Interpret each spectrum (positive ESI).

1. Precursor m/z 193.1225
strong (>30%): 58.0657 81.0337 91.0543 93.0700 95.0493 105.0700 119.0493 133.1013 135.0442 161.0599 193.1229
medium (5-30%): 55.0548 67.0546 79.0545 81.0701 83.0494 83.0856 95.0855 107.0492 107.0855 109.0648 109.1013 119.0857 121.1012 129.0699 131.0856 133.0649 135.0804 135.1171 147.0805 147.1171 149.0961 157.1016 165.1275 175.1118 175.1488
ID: Composition C12H17O2+; not identified further. (p = 0.99). Retention 189 s.
Peak formulas, by exact mass: m/z 193.1229 C12H17O2+ (precursor) | m/z 175.1118 C12H15O+ (loss of H2O) | m/z 165.1275 C11H17O+ (loss of CO) | m/z 157.1016 C12H13+ (loss of 2 H2O) | m/z 149.0961 C10H13O+ (loss of C2H4O) | m/z 147.1171 C11H15+ (loss of CH2O2) | m/z 147.0805 C10H11O+ (loss of C2H6O) | m/z 135.1171 C10H15+ (loss of C2H2O2) | m/z 135.0804 C9H11O+ (loss of C3H6O) | m/z 135.0442 C8H7O2+ (loss of C4H10) | m/z 133.1013 C10H13+ (loss of C2H4O2) | m/z 133.0649 C9H9O+ (loss of C3H8O) | m/z 131.0856 C10H11+ (loss of C2H6O2) | m/z 129.0699 C10H9+ (loss of C2H8O2) | m/z 121.1012 C9H13+ (loss of C3H4O2) | m/z 119.0857 C9H11+ (loss of C3H6O2) | m/z 119.0493 C8H7O+ (loss of C4H10O) | m/z 109.1013 C8H13+ (loss of C4H4O2) | m/z 109.0648 C7H9O+ (loss of C5H8O) | m/z 107.0855 C8H11+ (loss of C4H6O2) | m/z 107.0492 C7H7O+ (loss of C5H10O) | m/z 105.0700 C8H9+ (loss of C4H8O2) | m/z 95.0855 C7H11+ (loss of C5H6O2) | m/z 95.0493 C6H7O+ (loss of C6H10O) | m/z 93.0700 C7H9+ (loss of C5H8O2) | m/z 91.0543 C7H7+ (loss of C5H10O2) | m/z 83.0856 C6H11+ (loss of C6H6O2) | m/z 83.0494 C5H7O+ (loss of C7H10O) | m/z 81.0701 C6H9+ (loss of C6H8O2) | m/z 81.0337 C5H5O+ (loss of C7H12O) | m/z 79.0545 C6H7+ (loss of C6H10O2) | m/z 67.0546 C5H7+ (loss of C7H10O2) | m/z 55.0548 C4H7+ (loss of C8H10O2)

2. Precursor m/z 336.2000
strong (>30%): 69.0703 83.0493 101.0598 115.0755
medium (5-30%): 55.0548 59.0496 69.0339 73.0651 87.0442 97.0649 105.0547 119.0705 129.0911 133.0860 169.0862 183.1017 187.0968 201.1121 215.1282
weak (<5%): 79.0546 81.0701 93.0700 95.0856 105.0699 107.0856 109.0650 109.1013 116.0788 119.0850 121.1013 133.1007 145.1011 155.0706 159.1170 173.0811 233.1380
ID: C15H30NO7+; most likely C15H26O7 as [M+NH4]+. No structure assigned. (p = 0.96). Retention 189 s.
Peak formulas, by exact mass: m/z 233.1380 C11H21O5+ (loss of C4H9NO2) | m/z 215.1282 C11H19O4+ (loss of C4H11NO3) | m/z 201.1121 C10H17O4+ (loss of C5H13NO3) | m/z 187.0968 C9H15O4+ (loss of C6H15NO3) | m/z 183.1017 C10H15O3+ (loss of C5H15NO4) | m/z 169.0862 C9H13O3+ (loss of C6H17NO4) | m/z 155.0706 C8H11O3+ (loss of C7H19NO4) | m/z 133.0860 C6H13O3+ | m/z 129.0911 C7H13O2+ | m/z 119.0705 C5H11O3+ | m/z 115.0755 C6H11O2+ | m/z 105.0547 C4H9O3+ | m/z 101.0598 C5H9O2+ | m/z 97.0649 C6H9O+ | m/z 95.0856 C7H11+ | m/z 93.0700 C7H9+ | m/z 87.0442 C4H7O2+ | m/z 83.0493 C5H7O+ | m/z 81.0701 C6H9+ | m/z 73.0651 C4H9O+ | m/z 69.0703 C5H9+ | m/z 69.0339 C4H5O+ | m/z 59.0496 C3H7O+ | m/z 55.0548 C4H7+

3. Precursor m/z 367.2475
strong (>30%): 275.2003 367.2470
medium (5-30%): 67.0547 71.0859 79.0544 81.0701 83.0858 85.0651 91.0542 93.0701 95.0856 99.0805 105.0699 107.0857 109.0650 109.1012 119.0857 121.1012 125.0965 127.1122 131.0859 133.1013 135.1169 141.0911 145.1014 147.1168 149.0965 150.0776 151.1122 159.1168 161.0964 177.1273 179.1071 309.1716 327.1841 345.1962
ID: Composition C21H35O5+; not identified further. (p = 0.99). Retention 190 s.
Peak formulas, by exact mass: m/z 367.2470 C21H35O5+ (precursor) | m/z 309.1716 C17H25O5+ (loss of C4H10) | m/z 275.2003 C18H27O2+ (loss of C3H8O3) | m/z 179.1071 C11H15O2+ (loss of C10H20O3) | m/z 177.1273 C12H17O+ (loss of C9H18O4) | m/z 161.0964 C11H13O+ | m/z 159.1168 C12H15+ | m/z 151.1122 C10H15O+ | m/z 149.0965 C10H13O+ | m/z 147.1168 C11H15+ | m/z 145.1014 C11H13+ | m/z 141.0911 C8H13O2+ | m/z 135.1169 C10H15+ | m/z 133.1013 C10H13+ | m/z 131.0859 C10H11+ | m/z 127.1122 C8H15O+ | m/z 125.0965 C8H13O+ | m/z 121.1012 C9H13+ | m/z 119.0857 C9H11+ | m/z 109.1012 C8H13+ | m/z 109.0650 C7H9O+ | m/z 107.0857 C8H11+ | m/z 105.0699 C8H9+ | m/z 99.0805 C6H11O+ | m/z 95.0856 C7H11+ | m/z 93.0701 C7H9+ | m/z 91.0542 C7H7+ | m/z 85.0651 C5H9O+ | m/z 83.0858 C6H11+ | m/z 81.0701 C6H9+ | m/z 79.0544 C6H7+ | m/z 71.0859 C5H11+ | m/z 67.0547 C5H7+

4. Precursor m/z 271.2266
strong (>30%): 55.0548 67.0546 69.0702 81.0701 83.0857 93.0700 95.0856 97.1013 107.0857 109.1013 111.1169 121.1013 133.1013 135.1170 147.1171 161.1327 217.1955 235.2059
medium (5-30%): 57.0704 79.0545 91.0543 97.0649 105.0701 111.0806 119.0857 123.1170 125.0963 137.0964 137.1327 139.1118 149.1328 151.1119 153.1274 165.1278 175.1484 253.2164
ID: Level 3: related to the [M+H]+ ion of 16-hydroxypalmitic acid, O=C(O)CCCCCCCCCCCCCCCO, with -H2 (-2.0157 Da). That gives C16H30O3 ([M+H]+). Suggests two fewer hydrogens (one more ring or double bond). The scaffold is a hypothesis. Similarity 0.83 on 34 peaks. Retention 190 s.
Peak formulas, by exact mass: m/z 253.2164 C16H29O2+ (loss of H2O) | m/z 235.2059 C16H27O+ (loss of 2 H2O) | m/z 217.1955 C16H25+ (loss of 3 H2O) | m/z 175.1484 C13H19+ (loss of C3H12O3) | m/z 153.1274 C10H17O+ (loss of C6H14O2) | m/z 149.1328 C11H17+ (loss of C5H14O3) | m/z 147.1171 C11H15+ (loss of C5H16O3) | m/z 139.1118 C9H15O+ (loss of C7H16O2) | m/z 137.1327 C10H17+ (loss of C6H14O3) | m/z 137.0964 C9H13O+ (loss of C7H18O2) | m/z 135.1170 C10H15+ (loss of C6H16O3) | m/z 133.1013 C10H13+ (loss of C6H18O3) | m/z 125.0963 C8H13O+ (loss of C8H18O2) | m/z 123.1170 C9H15+ (loss of C7H16O3) | m/z 121.1013 C9H13+ (loss of C7H18O3) | m/z 119.0857 C9H11+ (loss of C7H20O3) | m/z 111.1169 C8H15+ (loss of C8H16O3) | m/z 111.0806 C7H11O+ (loss of C9H20O2) | m/z 109.1013 C8H13+ (loss of C8H18O3) | m/z 107.0857 C8H11+ (loss of C8H20O3) | m/z 105.0701 C8H9+ (loss of C8H22O3) | m/z 97.1013 C7H13+ (loss of C9H18O3) | m/z 97.0649 C6H9O+ (loss of C10H22O2) | m/z 95.0856 C7H11+ (loss of C9H20O3) | m/z 93.0700 C7H9+ (loss of C9H22O3) | m/z 91.0543 C7H7+ (loss of C9H24O3) | m/z 83.0857 C6H11+ (loss of C10H20O3) | m/z 81.0701 C6H9+ (loss of C10H22O3) | m/z 79.0545 C6H7+ (loss of C10H24O3) | m/z 69.0702 C5H9+ | m/z 67.0546 C5H7+ | m/z 57.0704 C4H9+ | m/z 55.0548 C4H7+

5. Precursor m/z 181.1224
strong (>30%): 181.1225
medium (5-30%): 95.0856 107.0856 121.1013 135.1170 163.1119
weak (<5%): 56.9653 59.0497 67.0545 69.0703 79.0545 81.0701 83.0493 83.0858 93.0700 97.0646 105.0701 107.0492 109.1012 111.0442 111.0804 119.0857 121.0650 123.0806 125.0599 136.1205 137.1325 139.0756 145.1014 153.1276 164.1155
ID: [M+H]+, C11H16O2, O1C(=O)C=C2C(C)(C)CCCC12C, Dihydroactinidiolide [level 2]. (Organoheterocyclic compounds > Benzofurans). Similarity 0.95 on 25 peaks. Retention 190 s.
Peak formulas, by exact mass: m/z 181.1225 C11H17O2+ (precursor) | m/z 163.1119 C11H15O+ (loss of H2O) | m/z 153.1276 C10H17O+ (loss of CO) | m/z 145.1014 C11H13+ (loss of 2 H2O) | m/z 139.0756 C8H11O2+ (loss of C3H6) | m/z 137.1325 C10H17+ (loss of CO2) | m/z 135.1170 C10H15+ (loss of CH2O2) | m/z 125.0599 C7H9O2+ (loss of C4H8) | m/z 123.0806 C8H11O+ (loss of C3H6O) | m/z 121.1013 C9H13+ (loss of C2H4O2) | m/z 121.0650 C8H9O+ (loss of C3H8O) | m/z 119.0857 C9H11+ (loss of C2H6O2) | m/z 111.0442 C6H7O2+ (loss of C5H10) | m/z 109.1012 C8H13+ (loss of C3H4O2) | m/z 107.0856 C8H11+ (loss of C3H6O2) | m/z 107.0492 C7H7O+ (loss of C4H10O) | m/z 105.0701 C8H9+ (loss of C3H8O2) | m/z 97.0646 C6H9O+ (loss of C5H8O) | m/z 95.0856 C7H11+ (loss of C4H6O2) | m/z 93.0700 C7H9+ (loss of C4H8O2) | m/z 83.0858 C6H11+ (loss of C5H6O2) | m/z 81.0701 C6H9+ (loss of C5H8O2) | m/z 79.0545 C6H7+ (loss of C5H10O2) | m/z 69.0703 C5H9+ (loss of C6H8O2) | m/z 67.0545 C5H7+ (loss of C6H10O2) | m/z 59.0497 C3H7O+ (loss of C8H10O)

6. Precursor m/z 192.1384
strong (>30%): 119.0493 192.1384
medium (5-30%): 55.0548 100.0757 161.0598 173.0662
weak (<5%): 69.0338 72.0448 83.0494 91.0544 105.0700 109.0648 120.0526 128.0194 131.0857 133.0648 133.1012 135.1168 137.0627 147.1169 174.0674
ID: Composition C12H18NO+; not identified further. Likely class: Benzene and substituted derivatives. (p = 1.00). Retention 192 s.
Peak formulas, by exact mass: m/z 192.1384 C12H18NO+ (precursor) | m/z 133.0648 C9H9O+ (loss of C3H9N) | m/z 119.0493 C8H7O+ (loss of C4H11N) | m/z 100.0757 C5H10NO+ (loss of C7H8) | m/z 55.0548 C4H7+ (loss of C8H11NO)

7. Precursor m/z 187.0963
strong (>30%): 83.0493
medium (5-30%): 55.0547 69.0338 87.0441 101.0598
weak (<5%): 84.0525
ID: Composition C9H15O4+; not identified further. (p = 1.00). Retention 192 s.
Peak formulas, by exact mass: m/z 101.0598 C5H9O2+ (loss of C4H6O2) | m/z 87.0441 C4H7O2+ (loss of C5H8O2) | m/z 83.0493 C5H7O+ (loss of C4H8O3) | m/z 69.0338 C4H5O+ (loss of C5H10O3) | m/z 55.0547 C4H7+ (loss of C5H8O4)

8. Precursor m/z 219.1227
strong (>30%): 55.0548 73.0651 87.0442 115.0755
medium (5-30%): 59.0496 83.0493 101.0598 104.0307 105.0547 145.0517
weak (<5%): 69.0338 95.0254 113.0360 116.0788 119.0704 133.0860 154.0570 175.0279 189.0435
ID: C10H19O5+; most likely C10H18O5 as [M+H]+. No structure assigned. (p = 0.97). Retention 193 s.
Chance of each structure for C10H18O5 [M+H]+: 3-(3-hydroxypentanoyloxy)pentanoic acid, CCC(O)CC(=O)OC(CC)CC(=O)O, p=0.04 | methyl 3-(3-hydroxybutanoyloxy)pentanoate, CCC(CC(=O)OC)OC(=O)CC(C)O, p=0.04 | 3-(3-hydroxyhexanoyloxy)butanoic acid, CCCC(O)CC(=O)OC(C)CC(=O)O, p=0.04 | not listed, p=0.88
Peak formulas, by exact mass: m/z 133.0860 C6H13O3+ (loss of C4H6O2) | m/z 115.0755 C6H11O2+ (loss of C4H8O3) | m/z 105.0547 C4H9O3+ (loss of C6H10O2) | m/z 101.0598 C5H9O2+ (loss of C5H10O3) | m/z 87.0442 C4H7O2+ (loss of C6H12O3) | m/z 83.0493 C5H7O+ (loss of C5H12O4) | m/z 73.0651 C4H9O+ (loss of C6H10O4) | m/z 59.0496 C3H7O+ (loss of C7H12O4) | m/z 55.0548 C4H7+ (loss of C6H12O5)

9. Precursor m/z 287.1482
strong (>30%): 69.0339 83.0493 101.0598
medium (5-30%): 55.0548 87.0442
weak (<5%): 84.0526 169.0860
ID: Composition C14H23O6+; not identified further. (p = 0.99). Retention 193 s.
Peak formulas, by exact mass: m/z 169.0860 C9H13O3+ (loss of C5H10O3) | m/z 101.0598 C5H9O2+ (loss of C9H14O4) | m/z 87.0442 C4H7O2+ | m/z 83.0493 C5H7O+ | m/z 69.0339 C4H5O+ | m/z 55.0548 C4H7+

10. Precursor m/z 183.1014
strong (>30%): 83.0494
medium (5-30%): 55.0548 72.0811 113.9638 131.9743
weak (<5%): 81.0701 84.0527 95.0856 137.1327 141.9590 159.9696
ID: Composition C10H15O3+; not identified further. (p = 0.99). Retention 194 s.
Chance of each structure for C10H14O3 [M+H]+: [(E)-pent-2-enoyl] (E)-pent-2-enoate, CCC=CC(=O)OC(=O)C=CCC, p=0.08 | Bis(2,3-epoxycyclopentyl)ether, C1CC2OC2C1OC1CCC2OC12, p=0.04 | not listed, p=0.88
Peak formulas, by exact mass: m/z 83.0494 C5H7O+ (loss of C5H8O2) | m/z 55.0548 C4H7+ (loss of C6H8O3)

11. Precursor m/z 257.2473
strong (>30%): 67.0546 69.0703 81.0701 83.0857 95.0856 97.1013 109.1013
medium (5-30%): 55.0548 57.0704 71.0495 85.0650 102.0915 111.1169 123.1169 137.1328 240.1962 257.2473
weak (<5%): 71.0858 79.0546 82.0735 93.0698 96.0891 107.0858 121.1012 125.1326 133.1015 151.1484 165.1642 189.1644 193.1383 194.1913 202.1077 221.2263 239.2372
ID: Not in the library, but it fragments like FA 16:1 offset by +2.0157 = +H2. Ion C16H33O2+, neutral C16H32O2. Reads as two more hydrogens (a reduced form). The scaffold is a hypothesis. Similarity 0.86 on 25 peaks. Retention 195 s.
Peak formulas, by exact mass: m/z 257.2473 C16H33O2+ (precursor) | m/z 239.2372 C16H31O+ (loss of H2O) | m/z 137.1328 C10H17+ (loss of C6H16O2) | m/z 125.1326 C9H17+ (loss of C7H16O2) | m/z 123.1169 C9H15+ (loss of C7H18O2) | m/z 121.1012 C9H13+ (loss of C7H20O2) | m/z 111.1169 C8H15+ (loss of C8H18O2) | m/z 109.1013 C8H13+ (loss of C8H20O2) | m/z 107.0858 C8H11+ (loss of C8H22O2) | m/z 97.1013 C7H13+ (loss of C9H20O2) | m/z 95.0856 C7H11+ (loss of C9H22O2) | m/z 93.0698 C7H9+ (loss of C9H24O2) | m/z 85.0650 C5H9O+ (loss of C11H24O) | m/z 83.0857 C6H11+ (loss of C10H22O2) | m/z 81.0701 C6H9+ (loss of C10H24O2) | m/z 79.0546 C6H7+ (loss of C10H26O2) | m/z 71.0858 C5H11+ (loss of C11H22O2) | m/z 71.0495 C4H7O+ (loss of C12H26O) | m/z 69.0703 C5H9+ (loss of C11H24O2) | m/z 67.0546 C5H7+ (loss of C11H26O2) | m/z 57.0704 C4H9+ | m/z 55.0548 C4H7+

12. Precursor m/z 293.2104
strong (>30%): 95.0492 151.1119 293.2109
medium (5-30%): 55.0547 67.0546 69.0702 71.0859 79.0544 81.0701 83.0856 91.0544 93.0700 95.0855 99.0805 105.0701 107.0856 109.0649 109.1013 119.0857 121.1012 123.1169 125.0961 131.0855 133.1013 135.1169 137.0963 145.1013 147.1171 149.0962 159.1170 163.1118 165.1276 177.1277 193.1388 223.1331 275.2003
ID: Composition C18H29O3+; not identified further. (p = 1.00). Retention 196 s.
Peak formulas, by exact mass: m/z 293.2109 C18H29O3+ (precursor) | m/z 275.2003 C18H27O2+ (loss of H2O) | m/z 223.1331 C13H19O3+ (loss of C5H10) | m/z 177.1277 C12H17O+ (loss of C6H12O2) | m/z 165.1276 C11H17O+ (loss of C7H12O2) | m/z 163.1118 C11H15O+ (loss of C7H14O2) | m/z 159.1170 C12H15+ (loss of C6H14O3) | m/z 151.1119 C10H15O+ (loss of C8H14O2) | m/z 149.0962 C10H13O+ (loss of C8H16O2) | m/z 147.1171 C11H15+ (loss of C7H14O3) | m/z 145.1013 C11H13+ (loss of C7H16O3) | m/z 137.0963 C9H13O+ (loss of C9H16O2) | m/z 135.1169 C10H15+ (loss of C8H14O3) | m/z 133.1013 C10H13+ (loss of C8H16O3) | m/z 131.0855 C10H11+ (loss of C8H18O3) | m/z 125.0961 C8H13O+ (loss of C10H16O2) | m/z 123.1169 C9H15+ (loss of C9H14O3) | m/z 121.1012 C9H13+ (loss of C9H16O3) | m/z 119.0857 C9H11+ (loss of C9H18O3) | m/z 109.1013 C8H13+ (loss of C10H16O3) | m/z 109.0649 C7H9O+ (loss of C11H20O2) | m/z 107.0856 C8H11+ (loss of C10H18O3) | m/z 105.0701 C8H9+ (loss of C10H20O3) | m/z 99.0805 C6H11O+ (loss of C12H18O2) | m/z 95.0855 C7H11+ (loss of C11H18O3) | m/z 95.0492 C6H7O+ (loss of C12H22O2) | m/z 93.0700 C7H9+ | m/z 91.0544 C7H7+ | m/z 83.0856 C6H11+ | m/z 81.0701 C6H9+ | m/z 79.0544 C6H7+ | m/z 71.0859 C5H11+ | m/z 69.0702 C5H9+ | m/z 67.0546 C5H7+ | m/z 55.0547 C4H7+

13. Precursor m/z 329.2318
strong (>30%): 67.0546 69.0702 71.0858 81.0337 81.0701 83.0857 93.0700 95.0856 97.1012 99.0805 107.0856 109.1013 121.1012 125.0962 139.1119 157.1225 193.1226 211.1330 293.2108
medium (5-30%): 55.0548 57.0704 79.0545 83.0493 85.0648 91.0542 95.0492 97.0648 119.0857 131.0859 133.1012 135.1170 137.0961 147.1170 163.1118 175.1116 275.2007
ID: Composition C18H33O5+; not identified further. (p = 1.00). Retention 197 s.
Peak formulas, by exact mass: m/z 293.2108 C18H29O3+ (loss of 2 H2O) | m/z 275.2007 C18H27O2+ (loss of 3 H2O) | m/z 211.1330 C12H19O3+ (loss of C6H14O2) | m/z 175.1116 C12H15O+ (loss of C6H18O4) | m/z 163.1118 C11H15O+ (loss of C7H18O4) | m/z 157.1225 C9H17O2+ (loss of C9H16O3) | m/z 147.1170 C11H15+ (loss of C7H18O5) | m/z 139.1119 C9H15O+ (loss of C9H18O4) | m/z 137.0961 C9H13O+ (loss of C9H20O4) | m/z 135.1170 C10H15+ (loss of C8H18O5) | m/z 133.1012 C10H13+ (loss of C8H20O5) | m/z 131.0859 C10H11+ (loss of C8H22O5) | m/z 125.0962 C8H13O+ | m/z 121.1012 C9H13+ | m/z 119.0857 C9H11+ | m/z 109.1013 C8H13+ | m/z 107.0856 C8H11+ | m/z 99.0805 C6H11O+ | m/z 97.1012 C7H13+ | m/z 97.0648 C6H9O+ | m/z 95.0856 C7H11+ | m/z 95.0492 C6H7O+ | m/z 93.0700 C7H9+ | m/z 91.0542 C7H7+ | m/z 85.0648 C5H9O+ | m/z 83.0857 C6H11+ | m/z 83.0493 C5H7O+ | m/z 81.0701 C6H9+ | m/z 81.0337 C5H5O+ | m/z 79.0545 C6H7+ | m/z 71.0858 C5H11+ | m/z 69.0702 C5H9+ | m/z 67.0546 C5H7+ | m/z 57.0704 C4H9+ | m/z 55.0548 C4H7+

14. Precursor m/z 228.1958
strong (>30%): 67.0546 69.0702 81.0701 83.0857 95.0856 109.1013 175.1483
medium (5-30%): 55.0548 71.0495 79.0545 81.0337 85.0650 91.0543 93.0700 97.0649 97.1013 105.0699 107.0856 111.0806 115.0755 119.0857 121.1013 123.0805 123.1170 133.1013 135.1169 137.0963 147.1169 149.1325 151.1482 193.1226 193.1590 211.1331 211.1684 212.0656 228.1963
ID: Composition C13H26NO2+; not identified further. Likely class: Fatty Acyls. (p = 1.00). Retention 197 s.
Peak formulas, by exact mass: m/z 228.1963 C13H26NO2+ (precursor) | m/z 211.1684 C13H23O2+ (loss of NH3) | m/z 193.1590 C13H21O+ (loss of H2O + NH3) | m/z 175.1483 C13H19+ (loss of 2 H2O + NH3) | m/z 151.1482 C11H19+ (loss of C2H7NO2) | m/z 149.1325 C11H17+ (loss of C2H9NO2) | m/z 147.1169 C11H15+ (loss of C2H11NO2) | m/z 135.1169 C10H15+ (loss of C3H11NO2) | m/z 133.1013 C10H13+ (loss of C3H13NO2) | m/z 123.1170 C9H15+ (loss of C4H11NO2) | m/z 123.0805 C8H11O+ (loss of C5H15NO) | m/z 121.1013 C9H13+ (loss of C4H13NO2) | m/z 119.0857 C9H11+ (loss of C4H15NO2) | m/z 115.0755 C6H11O2+ (loss of C7H15N) | m/z 111.0806 C7H11O+ (loss of C6H15NO) | m/z 109.1013 C8H13+ (loss of C5H13NO2) | m/z 107.0856 C8H11+ (loss of C5H15NO2) | m/z 105.0699 C8H9+ (loss of C5H17NO2) | m/z 97.1013 C7H13+ (loss of C6H13NO2) | m/z 97.0649 C6H9O+ (loss of C7H17NO) | m/z 95.0856 C7H11+ (loss of C6H15NO2) | m/z 93.0700 C7H9+ (loss of C6H17NO2) | m/z 91.0543 C7H7+ (loss of C6H19NO2) | m/z 85.0650 C5H9O+ (loss of C8H17NO) | m/z 83.0857 C6H11+ (loss of C7H15NO2) | m/z 81.0701 C6H9+ (loss of C7H17NO2) | m/z 81.0337 C5H5O+ (loss of C8H21NO) | m/z 79.0545 C6H7+ (loss of C7H19NO2) | m/z 71.0495 C4H7O+ (loss of C9H19NO) | m/z 69.0702 C5H9+ (loss of C8H17NO2) | m/z 67.0546 C5H7+ (loss of C8H19NO2) | m/z 55.0548 C4H7+ (loss of C9H19NO2)

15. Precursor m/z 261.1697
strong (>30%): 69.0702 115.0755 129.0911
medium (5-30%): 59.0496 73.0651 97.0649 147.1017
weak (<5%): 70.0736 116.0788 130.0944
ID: C13H25O5+; most likely C13H24O5 as [M+H]+. No structure assigned. (p = 0.99). Retention 198 s.
Peak formulas, by exact mass: m/z 147.1017 C7H15O3+ (loss of C6H10O2) | m/z 129.0911 C7H13O2+ (loss of C6H12O3) | m/z 115.0755 C6H11O2+ (loss of C7H14O3) | m/z 97.0649 C6H9O+ (loss of C7H16O4) | m/z 73.0651 C4H9O+ (loss of C9H16O4) | m/z 69.0702 C5H9+ (loss of C8H16O5) | m/z 59.0496 C3H7O+

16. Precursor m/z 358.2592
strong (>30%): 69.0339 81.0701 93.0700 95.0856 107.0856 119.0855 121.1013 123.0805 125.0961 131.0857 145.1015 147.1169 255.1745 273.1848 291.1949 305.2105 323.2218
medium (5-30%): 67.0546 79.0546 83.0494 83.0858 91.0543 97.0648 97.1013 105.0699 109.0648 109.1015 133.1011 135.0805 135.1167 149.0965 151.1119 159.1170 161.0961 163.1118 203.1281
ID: C19H36NO5+; most likely C19H32O5 as [M+NH4]+. No structure assigned. Likely class: Fatty Acyls. (p = 0.98). Retention 198 s.
Peak formulas, by exact mass: m/z 323.2218 C19H31O4+ (loss of H2O + NH3) | m/z 305.2105 C19H29O3+ (loss of 2 H2O + NH3) | m/z 291.1949 C18H27O3+ (loss of CH9NO2) | m/z 273.1848 C18H25O2+ (loss of CH11NO3) | m/z 255.1745 C18H23O+ (loss of CH13NO4) | m/z 203.1281 C10H19O4+ (loss of C9H17NO) | m/z 163.1118 C11H15O+ (loss of C8H21NO4) | m/z 161.0961 C11H13O+ (loss of C8H23NO4) | m/z 159.1170 C12H15+ (loss of C7H21NO5) | m/z 151.1119 C10H15O+ | m/z 149.0965 C10H13O+ | m/z 147.1169 C11H15+ | m/z 145.1015 C11H13+ | m/z 135.1167 C10H15+ | m/z 135.0805 C9H11O+ | m/z 133.1011 C10H13+ | m/z 131.0857 C10H11+ | m/z 125.0961 C8H13O+ | m/z 123.0805 C8H11O+ | m/z 121.1013 C9H13+ | m/z 119.0855 C9H11+ | m/z 109.1015 C8H13+ | m/z 109.0648 C7H9O+ | m/z 107.0856 C8H11+ | m/z 105.0699 C8H9+ | m/z 97.1013 C7H13+ | m/z 97.0648 C6H9O+ | m/z 95.0856 C7H11+ | m/z 93.0700 C7H9+ | m/z 91.0543 C7H7+ | m/z 83.0858 C6H11+ | m/z 83.0494 C5H7O+ | m/z 81.0701 C6H9+ | m/z 79.0546 C6H7+ | m/z 69.0339 C4H5O+ | m/z 67.0546 C5H7+

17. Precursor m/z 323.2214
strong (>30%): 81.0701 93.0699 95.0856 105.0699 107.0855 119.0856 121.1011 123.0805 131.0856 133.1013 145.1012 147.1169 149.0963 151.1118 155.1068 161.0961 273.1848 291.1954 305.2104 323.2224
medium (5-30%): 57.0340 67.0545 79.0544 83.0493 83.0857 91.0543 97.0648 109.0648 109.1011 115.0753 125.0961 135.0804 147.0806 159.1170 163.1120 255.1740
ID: Composition C19H31O4+; not identified further. (p = 1.00). Retention 198 s.
Peak formulas, by exact mass: m/z 323.2224 C19H31O4+ (precursor) | m/z 305.2104 C19H29O3+ (loss of H2O) | m/z 291.1954 C18H27O3+ (loss of CH4O) | m/z 273.1848 C18H25O2+ (loss of CH6O2) | m/z 255.1740 C18H23O+ (loss of CH8O3) | m/z 163.1120 C11H15O+ (loss of C8H16O3) | m/z 161.0961 C11H13O+ (loss of C8H18O3) | m/z 159.1170 C12H15+ (loss of C7H16O4) | m/z 155.1068 C9H15O2+ (loss of C10H16O2) | m/z 151.1118 C10H15O+ (loss of C9H16O3) | m/z 149.0963 C10H13O+ (loss of C9H18O3) | m/z 147.1169 C11H15+ (loss of C8H16O4) | m/z 147.0806 C10H11O+ (loss of C9H20O3) | m/z 145.1012 C11H13+ (loss of C8H18O4) | m/z 135.0804 C9H11O+ (loss of C10H20O3) | m/z 133.1013 C10H13+ (loss of C9H18O4) | m/z 131.0856 C10H11+ (loss of C9H20O4) | m/z 125.0961 C8H13O+ (loss of C11H18O3) | m/z 123.0805 C8H11O+ | m/z 121.1011 C9H13+ | m/z 119.0856 C9H11+ | m/z 115.0753 C6H11O2+ | m/z 109.1011 C8H13+ | m/z 109.0648 C7H9O+ | m/z 107.0855 C8H11+ | m/z 105.0699 C8H9+ | m/z 97.0648 C6H9O+ | m/z 95.0856 C7H11+ | m/z 93.0699 C7H9+ | m/z 91.0543 C7H7+ | m/z 83.0857 C6H11+ | m/z 83.0493 C5H7O+ | m/z 81.0701 C6H9+ | m/z 79.0544 C6H7+ | m/z 67.0545 C5H7+ | m/z 57.0340 C3H5O+

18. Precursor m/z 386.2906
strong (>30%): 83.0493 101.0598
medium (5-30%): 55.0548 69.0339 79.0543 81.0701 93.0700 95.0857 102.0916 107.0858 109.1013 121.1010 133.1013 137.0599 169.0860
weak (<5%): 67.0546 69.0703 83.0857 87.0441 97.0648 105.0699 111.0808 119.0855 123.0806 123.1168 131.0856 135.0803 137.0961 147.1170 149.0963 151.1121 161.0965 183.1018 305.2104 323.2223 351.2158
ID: Composition C21H40NO5+; not identified further. (p = 0.90). Retention 198 s.
Peak formulas, by exact mass: m/z 323.2223 C19H31O4+ (loss of C2H9NO) | m/z 183.1018 C10H15O3+ | m/z 169.0860 C9H13O3+ | m/z 137.0599 C8H9O2+ | m/z 135.0803 C9H11O+ | m/z 133.1013 C10H13+ | m/z 123.1168 C9H15+ | m/z 121.1010 C9H13+ | m/z 119.0855 C9H11+ | m/z 111.0808 C7H11O+ | m/z 109.1013 C8H13+ | m/z 107.0858 C8H11+ | m/z 102.0916 C5H12NO+ | m/z 101.0598 C5H9O2+ | m/z 95.0857 C7H11+ | m/z 93.0700 C7H9+ | m/z 87.0441 C4H7O2+ | m/z 83.0857 C6H11+ | m/z 83.0493 C5H7O+ | m/z 81.0701 C6H9+ | m/z 79.0543 C6H7+ | m/z 69.0703 C5H9+ | m/z 69.0339 C4H5O+ | m/z 55.0548 C4H7+

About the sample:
Source given for the study: environmental samples
Instrument: Q Exactive
Preparation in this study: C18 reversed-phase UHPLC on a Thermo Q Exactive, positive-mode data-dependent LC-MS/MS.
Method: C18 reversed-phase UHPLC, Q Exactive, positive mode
Data set: EMP 500 Metabolomics
Tags: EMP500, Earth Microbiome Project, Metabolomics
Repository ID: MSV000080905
